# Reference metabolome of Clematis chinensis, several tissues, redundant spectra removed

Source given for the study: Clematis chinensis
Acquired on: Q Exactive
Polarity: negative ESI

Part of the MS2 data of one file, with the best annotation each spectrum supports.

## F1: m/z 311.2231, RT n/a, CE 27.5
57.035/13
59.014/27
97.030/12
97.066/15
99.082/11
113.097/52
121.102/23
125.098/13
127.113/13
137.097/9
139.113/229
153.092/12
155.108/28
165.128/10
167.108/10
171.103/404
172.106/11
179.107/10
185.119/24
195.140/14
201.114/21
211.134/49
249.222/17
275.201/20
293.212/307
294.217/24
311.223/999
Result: Ion formula C18H31O4-; adduct and structure open. Class: Fatty Acyls.
Assigned peaks: 59.014 = C2H3O2- | 113.097 = C7H13O- | 121.102 = C9H13- | 139.113 = C9H15O- | 155.108 = C9H15O2- | 171.103 = C9H15O3- | 185.119 = C10H17O3- | 201.114 = C10H17O4- | 211.134 = C12H19O3- | 249.222 = C17H29O- | 275.201 = C18H27O2- | 293.212 = C18H29O3- | 311.223 = C18H31O4- precursor

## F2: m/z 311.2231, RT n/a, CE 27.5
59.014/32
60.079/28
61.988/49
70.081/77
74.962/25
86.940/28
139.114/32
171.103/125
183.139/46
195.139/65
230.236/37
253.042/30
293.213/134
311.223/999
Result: Ion formula C18H31O4-; adduct and structure open. Class: Fatty Acyls.
Assigned peaks: 59.014 = C2H3O2- | 139.114 = C9H15O- | 171.103 = C9H15O3- | 183.139 = C11H19O2- | 195.139 = C12H19O2- | 293.213 = C18H29O3- | 311.223 = C18H31O4- precursor

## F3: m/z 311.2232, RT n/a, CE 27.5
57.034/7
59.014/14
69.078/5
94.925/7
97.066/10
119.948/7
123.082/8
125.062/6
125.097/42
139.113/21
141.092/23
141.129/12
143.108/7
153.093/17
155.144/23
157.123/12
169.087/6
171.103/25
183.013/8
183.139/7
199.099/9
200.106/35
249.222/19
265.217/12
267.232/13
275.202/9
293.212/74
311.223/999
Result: Ion formula C18H31O4-; adduct and structure open. Class: Fatty Acyls.
Assigned peaks: 57.034 = C3H5O- | 59.014 = C2H3O2- | 97.066 = C6H9O- | 123.082 = C8H11O- | 125.062 = C7H9O2- | 125.097 = C8H13O- | 139.113 = C9H15O- | 141.092 = C8H13O2- | 141.129 = C9H17O- | 143.108 = C8H15O2- | 153.093 = C9H13O2- | 155.144 = C10H19O- | 157.123 = C9H17O2- | 169.087 = C9H13O3- | 171.103 = C9H15O3- | 183.139 = C11H19O2- | 199.099 = C10H15O4- | 249.222 = C17H29O- | 265.217 = C17H29O2- | 267.232 = C17H31O2- | 275.202 = C18H27O2- | 293.212 = C18H29O3- | 311.223 = C18H31O4- precursor
